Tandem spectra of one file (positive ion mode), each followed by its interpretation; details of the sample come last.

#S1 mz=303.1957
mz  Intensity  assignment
81.0700  6184  C6H9+
93.0699  4979  C7H9+
95.0855  6309  C7H11+
107.0855  5386  C8H11+ loss of C11H16O3
109.1012  6043  C8H13+ loss of C11H14O3
119.0855  5959  C9H11+ loss of C10H16O3
121.1011  5060
133.1010  4651
135.0803  4385
147.1167  5568  C11H15+ loss of C8H12O3
151.1116  9254  C10H15O+ loss of C9H12O2
159.1168  4166  C12H15+ loss of C7H12O3
165.1273  4677  C11H17O+ loss of C8H10O2
195.1013  6908  C11H15O3+ loss of C8H12
213.1273  9129  C15H17O+ loss of C4H10O2
285.1848  4171  C19H25O2+ loss of H2O
285.2211  4906
303.1951  10000  C19H27O3+ (precursor)
Best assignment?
The ion is C19H27O3+. (p = 0.99). Eluted at 619 s.

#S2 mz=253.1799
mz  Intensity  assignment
81.0700  350
83.0856  305
95.0855  740  C7H11+ loss of C8H14O3
105.0699  420  C8H9+ loss of C7H16O3
109.0648  3049  C7H9O+ loss of C8H16O2
109.1012  385
111.0804  1037  C7H11O+ loss of C8H14O2
123.0804  4558
125.0596  302
137.0597  5107  C8H9O2+ loss of C7H16O
151.0753  10000  C9H11O2+ loss of C6H14O
175.1481  302
193.1586  831  C13H21O+ loss of C2H4O2
203.1430  511  C14H19O+ loss of CH6O2
221.1536  4014  C14H21O2+ loss of CH4O
225.1849  440  C14H25O2+ loss of CO
253.1797  3245  C15H25O3+ (precursor)
Which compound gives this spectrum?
The ion is C15H25O3+. (p = 1.00). Eluted at 619 s.

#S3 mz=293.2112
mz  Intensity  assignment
81.0700  735  C6H9+
93.0699  584  C7H9+
95.0855  863  C7H11+ loss of C11H18O3
97.1011  1192  C7H13+ loss of C11H16O3
107.0854  803  C8H11+ loss of C10H18O3
109.1011  743  C8H13+ loss of C10H16O3
119.0854  529  C9H11+ loss of C9H18O3
121.0647  4573  C8H9O+ loss of C10H20O2
121.1010  814
123.0803  487
133.1010  515
135.1167  579  C10H15+ loss of C8H14O3
149.0961  588  C10H13O+ loss of C8H16O2
177.1273  837  C12H17O+ loss of C6H12O2
219.1740  612  C15H23O+ loss of C3H6O2
263.1639  634  C16H23O3+ loss of C2H6
275.2005  1213  C18H27O2+ loss of H2O
293.2110  10000  C18H29O3+ (precursor)
Best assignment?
Likely formula C18H28O3 ([M+H]+, ion C18H29O3+). (p = 0.79). Eluted at 620 s.

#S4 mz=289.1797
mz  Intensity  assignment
81.0700  1897  C6H9+
95.0855  2800  C7H11+ loss of C11H14O3
107.0855  2827  C8H11+ loss of C10H14O3
109.1012  2029  C8H13+ loss of C10H12O3
119.0854  1832  C9H11+ loss of C9H14O3
121.1011  1565
127.0389  2123  C6H7O3+ loss of C12H18
133.1011  1782
135.0803  1703
145.1011  1698
147.1166  1541  C11H15+ loss of C7H10O3
191.1065  3350  C12H15O2+ loss of C6H10O
205.1222  1655  C13H17O2+ loss of C5H8O
229.1588  1669  C16H21O+ loss of C2H4O2
231.1380  1887  C15H19O2+ loss of C3H6O
271.1691  10000  C18H23O2+ loss of H2O
271.2048  1664
289.1794  6792  C18H25O3+ (precursor)
Which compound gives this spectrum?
The ion is C18H25O3+. (p = 0.99). Eluted at 621 s.

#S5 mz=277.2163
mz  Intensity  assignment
119.0854  746  C9H11+ loss of C9H18O2
121.0647  520  C8H9O+ loss of C10H20O
121.1011  559
133.1010  629
135.0803  941
161.0960  10000  C11H13O+ loss of C7H16O
163.0752  650  C10H11O2+ loss of C8H18
165.0545  3125
165.1272  644  C11H17O+ loss of C7H12O
173.1324  1333  C13H17+ loss of C5H12O2
175.1116  2668  C12H15O+ loss of C6H14O
179.1065  2152  C11H15O2+ loss of C7H14
191.1428  6943  C13H19O+ loss of C5H10O
203.1064  5825
219.1379  784  C14H19O2+ loss of C4H10
221.1172  6045
259.2056  1051  C18H27O+ loss of H2O
277.2161  2783  C18H29O2+ (precursor)
Annotation?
The ion is C18H29O2+. (p = 1.00). Eluted at 622 s.

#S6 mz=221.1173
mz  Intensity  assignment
133.1011  385
137.0596  1422  C8H9O2+ loss of C5H8O
161.0960  10000  C11H13O+ loss of C2H4O2
165.0545  7915  C9H9O3+ loss of C4H8
175.1116  2307  C12H15O+ loss of CH2O2
179.1065  6943  C11H15O2+ loss of C2H2O
193.1222  408  C12H17O2+ loss of CO
203.1064  2034  C13H15O2+ loss of H2O
221.1172  6914  C13H17O3+ (precursor)
What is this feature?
The ion is C13H17O3+. (p = 1.00). Eluted at 623 s.

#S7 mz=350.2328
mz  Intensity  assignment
81.0700  2874  C6H9+
83.0856  3630  C6H11+
85.0648  4709  C5H9O+
95.0491  5952  C6H7O+
95.0855  3132  C7H11+
105.0698  2485  C8H9+
107.0855  7617  C8H11+
109.0647  3979  C7H9O+
109.1012  3984  C8H13+
119.0855  2462  C9H11+
121.1011  2296
123.1167  2311  C9H15+
135.0803  3616
145.1011  2996
147.1167  2473  C11H15+
165.1273  10000  C11H17O+ loss of C9H15NO3
173.0961  2209  C12H13O+ loss of C8H19NO3
299.2003  3411
What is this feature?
The ion is C20H32NO4+. (p = 1.00). Eluted at 625 s.

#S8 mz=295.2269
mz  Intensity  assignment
81.0700  3433  C6H9+
83.0856  2111  C6H11+
93.0699  2451  C7H9+
95.0855  4106  C7H11+
107.0855  3008  C8H11+ loss of C10H20O3
109.1012  3606  C8H13+ loss of C10H18O3
121.1011  2722
123.0804  2852
123.1167  2384  C9H15+ loss of C9H16O3
133.1011  2179
137.0960  2571  C9H13O+ loss of C9H18O2
151.1117  2150  C10H15O+ loss of C8H16O2
165.0909  10000  C10H13O2+ loss of C8H18O
207.1014  4163
221.1535  7456  C14H21O2+ loss of C4H10O
222.1205  3706
239.1276  8047
277.2162  5693  C18H29O2+ loss of H2O
Identity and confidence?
The ion is C18H31O3+. (p = 1.00). Eluted at 626 s.

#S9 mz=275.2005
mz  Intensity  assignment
81.0700  2152  C6H9+ loss of C12H18O2
83.0493  2761  C5H7O+ loss of C13H20O
95.0855  2864  C7H11+ loss of C11H16O2
99.0440  2976  C5H7O2+ loss of C13H20
105.0698  2201  C8H9+ loss of C10H18O2
107.0855  2595  C8H11+ loss of C10H16O2
109.1011  2302  C8H13+ loss of C10H14O2
119.0855  2866  C9H11+ loss of C9H16O2
133.1011  2666
145.1011  2397
149.0961  2954  C10H13O+ loss of C8H14O
157.1012  2156  C12H13+ loss of C6H14O2
159.1168  3403  C12H15+ loss of C6H12O2
163.1117  2194  C11H15O+ loss of C7H12O
173.1325  2172  C13H17+ loss of C5H10O2
199.1480  2233  C15H19+ loss of C3H8O2
257.1898  3640  C18H25O+ loss of H2O
275.2003  10000  C18H27O2+ (precursor)
What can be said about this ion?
The ion is C18H27O2+. (p = 1.00). Eluted at 628 s.

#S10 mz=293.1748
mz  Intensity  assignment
81.0700  1440  C6H9+
85.0648  10000  C5H9O+
95.0855  1799  C7H11+ loss of C10H14O4
97.0648  1479  C6H9O+ loss of C11H16O3
97.1012  1522  C7H13+ loss of C10H12O4
107.0854  1859  C8H11+ loss of C9H14O4
109.1011  1484  C8H13+ loss of C9H12O4
119.0854  1505  C9H11+ loss of C8H14O4
121.1011  1694
135.1167  1543  C10H15+ loss of C7H10O4
145.1011  1411
163.1117  1681  C11H15O+ loss of C6H10O3
165.0910  1477  C10H13O2+ loss of C7H12O2
205.1222  1689  C13H17O2+ loss of C4H8O2
209.1170  1394  C12H17O3+ loss of C5H8O
237.1120  3523  C13H17O4+ loss of C4H8
275.2005  6123
293.1750  4888  C17H25O4+ (precursor)
Identity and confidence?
The ion is C17H25O4+. (p = 1.00). Eluted at 629 s.

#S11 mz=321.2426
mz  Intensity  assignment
81.0709  1221
93.0699  635  C7H9+
95.0855  1194  C7H11+
107.0855  935  C8H11+
109.1012  841  C8H13+
119.0855  3042  C9H11+
121.1011  1215
133.1011  702
145.1011  945
147.1168  1038  C11H15+ loss of C9H18O3
149.0961  637  C10H13O+ loss of C10H20O2
163.1118  1104  C11H15O+ loss of C9H18O2
187.1481  2524  C14H19+ loss of C6H14O3
191.1066  1499  C12H15O2+ loss of C8H18O
205.1587  1550  C14H21O+ loss of C6H12O2
247.1693  10000  C16H23O2+ loss of C4H10O
303.2317  7847  C20H31O2+ loss of H2O
321.2408  1815  C20H33O3+ (precursor)
Identity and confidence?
Likely formula C20H32O3 ([M+H]+, ion C20H33O3+). Likely class: Prenol lipids. (p = 0.91). Eluted at 629 s.

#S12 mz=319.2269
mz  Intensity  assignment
81.0700  2383  C6H9+
85.0648  1960  C5H9O+
93.0699  1888  C7H9+
95.0855  5103  C7H11+
107.0855  2603  C8H11+
109.1011  3213  C8H13+
113.0596  1678  C6H9O2+
119.0854  2529  C9H11+
121.1011  3333
123.1167  1669  C9H15+ loss of C11H16O3
133.1010  2615
135.0803  1564
149.1324  2300  C11H17+ loss of C9H14O3
173.1325  1545  C13H17+ loss of C7H14O3
177.1637  2493  C13H21+ loss of C7H10O3
191.1428  2886  C13H19O+ loss of C7H12O2
301.2161  3733  C20H29O2+ loss of H2O
319.2264  10000  C20H31O3+ (precursor)
What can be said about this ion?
The ion is C20H31O3+. (p = 1.00). Eluted at 633 s.

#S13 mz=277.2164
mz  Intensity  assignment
85.0649  680  C5H9O+ loss of C13H20O
93.0699  693  C7H9+ loss of C11H20O2
95.0855  2715  C7H11+ loss of C11H18O2
107.0855  950  C8H11+ loss of C10H18O2
109.1012  933  C8H13+ loss of C10H16O2
113.0960  2034  C7H13O+ loss of C11H16O
119.0855  784  C9H11+ loss of C9H18O2
121.1011  1190
133.1012  695
147.1168  1565  C11H15+ loss of C7H14O2
149.0961  1866  C10H13O+ loss of C8H16O
159.1167  654  C12H15+ loss of C6H14O2
161.1325  798  C12H17+ loss of C6H12O2
165.1273  750  C11H17O+ loss of C7H12O
189.1273  773  C13H17O+ loss of C5H12O
201.1636  1177  C15H21+ loss of C3H8O2
259.2056  1635  C18H27O+ loss of H2O
277.2156  10000  C18H29O2+ (precursor)
Annotation?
The ion is C18H29O2+. (p = 1.00). Eluted at 635 s.

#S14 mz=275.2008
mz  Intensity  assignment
81.0701  1373  C6H9+ loss of C12H18O2
93.0699  1122  C7H9+ loss of C11H18O2
95.0855  2678  C7H11+ loss of C11H16O2
99.0440  10000  C5H7O2+ loss of C13H20
105.0699  1509  C8H9+ loss of C10H18O2
107.0855  1197  C8H11+ loss of C10H16O2
111.0804  1559  C7H11O+ loss of C11H16O
119.0855  1384  C9H11+ loss of C9H16O2
121.1011  8750
123.0804  1058
123.1167  3562  C9H15+ loss of C9H12O2
135.0804  1298
147.1167  4690  C11H15+ loss of C7H12O2
159.1167  1342  C12H15+ loss of C6H12O2
191.1429  7236  C13H19O+ loss of C5H8O
217.1587  5674  C15H21O+ loss of C3H6O
257.1900  1425  C18H25O+ loss of H2O
275.2005  6890  C18H27O2+ (precursor)
What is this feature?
The ion is C18H27O2+. (p = 1.00). Eluted at 635 s.

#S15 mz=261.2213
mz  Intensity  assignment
95.0855  1056  C7H11+ loss of C11H18O
105.0698  917  C8H9+ loss of C10H20O
107.0855  1714  C8H11+ loss of C10H18O
109.1011  933  C8H13+ loss of C10H16O
119.0854  1735  C9H11+ loss of C9H18O
121.1010  1669
133.1011  1588
135.0803  990
135.1168  2242  C10H15+ loss of C8H14O
145.1011  1057
149.1325  1318  C11H17+ loss of C7H12O
159.1168  1377  C12H15+ loss of C6H14O
173.1324  1365  C13H17+ loss of C5H12O
175.1481  1305  C13H19+ loss of C5H10O
177.1273  1523  C12H17O+ loss of C6H12
191.1429  2559  C13H19O+ loss of C5H10
243.2108  1271  C18H27+ loss of H2O
261.2211  10000  C18H29O+ (precursor)
Identity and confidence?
The ion is C18H29O+. (p = 1.00). Eluted at 639 s.

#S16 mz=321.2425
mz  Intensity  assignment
81.0700  5283  C6H9+
83.0856  3350  C6H11+
93.0698  4194  C7H9+
95.0855  7017  C7H11+
97.1011  2656  C7H13+
107.0854  5146  C8H11+
109.1011  5127  C8H13+
119.0854  2175  C9H11+
121.1011  6670
123.1167  3547  C9H15+ loss of C11H18O3
133.1010  2876
135.1167  3083  C10H15+ loss of C10H18O3
139.0752  4629  C8H11O2+ loss of C12H22O
149.1324  2932  C11H17+ loss of C9H16O3
153.0909  1971  C9H13O2+ loss of C11H20O
163.1117  1898  C11H15O+ loss of C9H18O2
303.2323  3533  C20H31O2+ loss of H2O
321.2428  10000  C20H33O3+ (precursor)
Best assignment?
The ion is C20H33O3+. (p = 1.00). Eluted at 641 s.

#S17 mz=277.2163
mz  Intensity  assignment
81.0700  2451  C6H9+ loss of C12H20O2
85.1012  2357  C6H13+ loss of C12H16O2
93.0699  3643  C7H9+ loss of C11H20O2
95.0855  5576  C7H11+ loss of C11H18O2
99.0440  4460  C5H7O2+ loss of C13H22
107.0855  4553  C8H11+ loss of C10H18O2
109.1011  2708  C8H13+ loss of C10H16O2
119.0855  2988  C9H11+ loss of C9H18O2
121.1011  5229
123.1167  3130  C9H15+ loss of C9H14O2
133.1010  4341
147.1167  3616  C11H15+ loss of C7H14O2
149.1324  5649  C11H17+ loss of C7H12O2
161.1325  2859  C12H17+ loss of C6H12O2
189.1273  2360  C13H17O+ loss of C5H12O
201.1636  2927  C15H21+ loss of C3H8O2
259.2057  3772  C18H27O+ loss of H2O
277.2158  10000  C18H29O2+ (precursor)
Which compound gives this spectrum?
The ion is C18H29O2+. Likely class: Prenol lipids. (p = 1.00). Eluted at 642 s.

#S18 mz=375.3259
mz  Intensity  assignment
81.0700  7349  C6H9+
93.0699  4370  C7H9+
95.0855  9131  C7H11+
97.0648  5024  C6H9O+
105.0699  4006  C8H9+
107.0855  7251  C8H11+
109.1012  9448  C8H13+
119.0854  4683  C9H11+
121.1011  5537
123.1167  4109  C9H15+
133.1010  4783
135.1167  4832  C10H15+
147.1167  4126  C11H15+
149.0961  5518  C10H13O+
159.1169  4243  C12H15+
233.1900  10000  C16H25O+ loss of C9H18O
319.2629  4119  C21H35O2+ loss of C4H8
375.3262  5669  C25H43O2+ (precursor)
Annotation?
The ion is C25H43O2+. (p = 0.94). Eluted at 644 s.

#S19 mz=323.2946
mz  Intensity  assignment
81.0700  9634  C6H9+
83.0856  6245  C6H11+
93.0698  5483  C7H9+
95.0855  10000  C7H11+
97.1011  5234  C7H13+
107.0855  6304  C8H11+
109.1012  6460  C8H13+
111.1168  3630  C8H15+
119.0854  3916  C9H11+
121.1011  7026
123.1168  5474  C9H15+
133.1010  4890
147.1168  4468  C11H15+ loss of C10H24O2
149.1324  4519  C11H17+ loss of C10H22O2
151.1116  3777  C10H15O+ loss of C11H24O
165.1274  3591  C11H17O+ loss of C10H22O
177.1636  4707  C13H21+ loss of C8H18O2
178.1670  7231
Identity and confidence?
The ion is C21H39O2+. (p = 0.99). Eluted at 648 s.

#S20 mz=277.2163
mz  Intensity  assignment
81.0700  2386  C6H9+ loss of C12H20O2
93.0699  1854  C7H9+ loss of C11H20O2
95.0855  3843  C7H11+ loss of C11H18O2
107.0856  2688  C8H11+ loss of C10H18O2
109.1012  3787  C8H13+ loss of C10H16O2
119.0855  2224  C9H11+ loss of C9H18O2
121.1011  2715
123.1168  2234  C9H15+ loss of C9H14O2
133.1011  2325
135.1167  2031  C10H15+ loss of C8H14O2
147.1169  2366  C11H15+ loss of C7H14O2
165.1636  1740  C12H21+ loss of C6H8O2
175.1118  2227  C12H15O+ loss of C6H14O
189.1274  2612  C13H17O+ loss of C5H12O
203.1431  1783  C14H19O+ loss of C4H10O
205.1587  2588  C14H21O+ loss of C4H8O
259.2058  5635  C18H27O+ loss of H2O
277.2161  10000  C18H29O2+ (precursor)
What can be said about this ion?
The ion is C18H29O2+. (p = 1.00). Eluted at 648 s.

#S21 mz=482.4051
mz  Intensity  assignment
83.0856  352
85.1013  3022  C6H13+
89.0597  10000
97.1012  318
99.1168  373
111.1168  381
133.0858  7212
177.1120  2502
195.1227  400  C8H19O5+
239.1488  386
271.2633  337
283.1750  3813  C12H27O7+ loss of C13H29N
465.3784  3179  C25H53O7+ loss of NH3
Annotation?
Likely formula C25H52O7 ([M+NH4]+, ion C25H56NO7+). Likely class: Organooxygen compounds. (p = 0.98). Eluted at 652 s.
Possible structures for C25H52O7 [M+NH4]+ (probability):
30% CCCCCCCCCCCCCOCCOCCOCCOCCOCCOCCO
9% CC(C)CCCCCCCCCCOCCOCCOCCOCCOCCOCCO
61% none of these

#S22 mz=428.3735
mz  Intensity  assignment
76.0395  5122
81.0700  9419  C6H9+
83.0856  4263  C6H11+
93.0699  5029  C7H9+
95.0855  10000  C7H11+
97.0648  5898  C6H9O+
97.1011  3154  C7H13+
107.0855  6533  C8H11+
109.1012  8188  C8H13+
119.0854  3838  C9H11+
121.1011  6714
123.1167  6201  C9H15+
125.0960  3984  C8H13O+
135.1167  5186  C10H15+
149.1325  3550  C11H17+
295.2631  6411  C19H35O2+ loss of C6H15NO2
375.3263  9165  C25H43O2+ loss of 2 H2O + NH3
393.3371  3210  C25H45O3+ loss of H2O + NH3
What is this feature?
Best ion formula, uncertain: C25H50NO4+. (p = 0.61). Eluted at 653 s.

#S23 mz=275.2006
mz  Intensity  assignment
81.0700  847  C6H9+ loss of C12H18O2
95.0854  1042  C7H11+ loss of C11H16O2
107.0857  1082  C8H11+ loss of C10H16O2
109.1011  797  C8H13+ loss of C10H14O2
121.1011  1052
131.0854  754  C10H11+ loss of C8H16O2
135.1168  662  C10H15+ loss of C8H12O2
145.1012  2742
147.1166  652  C11H15+ loss of C7H12O2
149.1325  665  C11H17+ loss of C7H10O2
159.1169  2993  C12H15+ loss of C6H12O2
163.1114  770  C11H15O+ loss of C7H12O
173.0958  1307  C12H13O+ loss of C6H14O
173.1328  747  C13H17+ loss of C5H10O2
187.1117  5332  C13H15O+ loss of C5H12O
191.1063  648  C12H15O2+ loss of C6H12
257.1896  2854  C18H25O+ loss of H2O
275.2007  10000  C18H27O2+ (precursor)
What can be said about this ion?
The ion is C18H27O2+. (p = 1.00). Eluted at 661 s.

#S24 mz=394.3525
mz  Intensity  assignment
81.0700  581  C6H9+
83.0856  326
85.1013  1749  C6H13+
89.0598  9849
95.0855  1174  C7H11+
107.0702  887  C4H11O3+
109.1012  662  C8H13+
110.1045  349
119.0858  321
121.1013  348
123.1168  402  C9H15+
125.0962  336
133.0859  5044
135.1171  338
151.0965  785  C6H15O4+
177.1123  1294
195.1227  10000  C8H19O5+ loss of C13H29N
377.3264  2362  C21H45O5+ loss of NH3
Identity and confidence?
Likely formula C21H44O5 ([M+NH4]+, ion C21H48NO5+). Likely class: Organooxygen compounds. (p = 0.94). Eluted at 662 s.
Possible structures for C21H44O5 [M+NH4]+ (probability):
13% 2-[2-[2-(2-tridecoxyethoxy)ethoxy]ethoxy]ethanol, CCCCCCCCCCCCCOCCOCCOCCOCCO
6% 2-[2-[2-(2-tridecan-7-yloxyethoxy)ethoxy]ethoxy]ethanol, CCCCCCC(CCCCCC)OCCOCCOCCOCCO
4% CCCCCCCCCCCC(C)OCCOCCOCCOCCO (in silico)
77% none of these

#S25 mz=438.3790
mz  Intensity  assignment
81.0701  372
83.0856  336
85.1012  1049  C6H13+
89.0597  10000
95.0854  414  C7H11+
107.0702  310
107.0855  339
109.1012  559  C8H13+
133.0858  7798
151.0964  787  C6H15O4+
177.1122  1110
195.1223  565  C8H19O5+
239.1488  7695  C10H23O6+ loss of C13H29N
421.3513  875  C23H49O6+ loss of NH3
Identity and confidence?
Likely formula C23H48O6 ([M+NH4]+, ion C23H52NO6+). (p = 0.94). Eluted at 665 s.
Possible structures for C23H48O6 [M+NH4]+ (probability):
22% 2-[2-[2-[2-(2-tridecoxyethoxy)ethoxy]ethoxy]ethoxy]ethanol, CCCCCCCCCCCCCOCCOCCOCCOCCOCCO
5% CCCCCCCCCCCC(C)OCCOCCOCCOCCOCCO (in silico)
73% none of these

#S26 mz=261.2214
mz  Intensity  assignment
83.0493  1055  C5H7O+ loss of C13H22
83.0855  384  C6H11+ loss of C12H18O
95.0856  282  C7H11+ loss of C11H18O
107.0855  1194  C8H11+ loss of C10H18O
121.0649  359  C8H9O+ loss of C10H20
121.1012  742
133.1010  393
135.0804  647
135.1169  462  C10H15+ loss of C8H14O
145.1009  312
149.0963  454  C10H13O+ loss of C8H16
149.1327  615  C11H17+ loss of C7H12O
159.1169  551  C12H15+ loss of C6H14O
163.1121  335  C11H15O+ loss of C7H14
173.1325  749  C13H17+ loss of C5H12O
177.1274  1416  C12H17O+ loss of C6H12
191.1429  2373  C13H19O+ loss of C5H10
261.2213  10000  C18H29O+ (precursor)
Which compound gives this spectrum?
The ion is C18H29O+. (p = 1.00). Eluted at 666 s.

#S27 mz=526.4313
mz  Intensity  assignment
85.1013  1742  C6H13+
87.0440  389
89.0597  10000
97.1013  322
117.0910  466  C6H13O2+
133.0859  5991
177.1122  2041
221.1371  371
271.2631  619  C17H35O2+
283.1746  322
315.2897  496
327.2014  1393  C14H31O8+ loss of C13H29N
509.4043  1613  C27H57O8+ loss of NH3
What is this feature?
Likely formula C27H56O8 ([M+NH4]+, ion C27H60NO8+). Likely class: Organooxygen compounds. (p = 0.95). Eluted at 667 s.
Possible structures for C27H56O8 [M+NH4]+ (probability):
19% CCCCCCCCCCCCCOCCOCCOCCOCCOCCOCCOCCO
10% CCCCCCCCCCCC(C)OCCOCCOCCOCCOCCOCCOCCO (in silico)
71% none of these

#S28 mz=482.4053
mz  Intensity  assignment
83.0857  404  C6H11+
85.1013  1445  C6H13+
87.0442  331
89.0598  10000
133.0859  5518
177.1121  2012
239.1497  361
271.2634  786
283.1751  2296  C12H27O7+ loss of C13H29N
315.2889  324
465.3782  2090  C25H53O7+ loss of NH3
Which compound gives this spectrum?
Likely formula C25H52O7 ([M+NH4]+, ion C25H56NO7+). Likely class: Organooxygen compounds. (p = 0.98). Eluted at 668 s.
Possible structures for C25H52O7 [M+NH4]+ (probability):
30% CCCCCCCCCCCCCOCCOCCOCCOCCOCCOCCO
9% CC(C)CCCCCCCCCCOCCOCCOCCOCCOCCOCCO
61% none of these

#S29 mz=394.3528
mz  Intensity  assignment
85.1013  1425  C6H13+
89.0597  10000
107.0703  787  C4H11O3+
133.0859  4468
151.0965  685  C6H15O4+
177.1121  1070
195.1226  4460  C8H19O5+ loss of C13H29N
271.2628  305
377.3261  3894  C21H45O5+ loss of NH3
Annotation?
Likely formula C21H44O5 ([M+NH4]+, ion C21H48NO5+). Likely class: Organooxygen compounds. (p = 0.95). Eluted at 669 s.
Possible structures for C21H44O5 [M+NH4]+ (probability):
13% 2-[2-[2-(2-tridecoxyethoxy)ethoxy]ethoxy]ethanol, CCCCCCCCCCCCCOCCOCCOCCOCCO
6% 2-[2-[2-(2-tridecan-7-yloxyethoxy)ethoxy]ethoxy]ethanol, CCCCCCC(CCCCCC)OCCOCCOCCOCCO
4% CCCCCCCCCCCC(C)OCCOCCOCCOCCO (in silico)
77% none of these

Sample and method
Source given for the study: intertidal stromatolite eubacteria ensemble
MS platform: Q Exactive
Preparation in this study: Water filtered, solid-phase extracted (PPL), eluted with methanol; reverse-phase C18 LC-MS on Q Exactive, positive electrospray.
Material: pool water (dissolved organic matter)
Site: S7
Method: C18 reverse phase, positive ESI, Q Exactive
Setting: stromatolite barrage pool
Dataset: South African (Nov 2018) stromatolites Dissolved Organic Matter analysis of Schoenmakerskop barrage pool
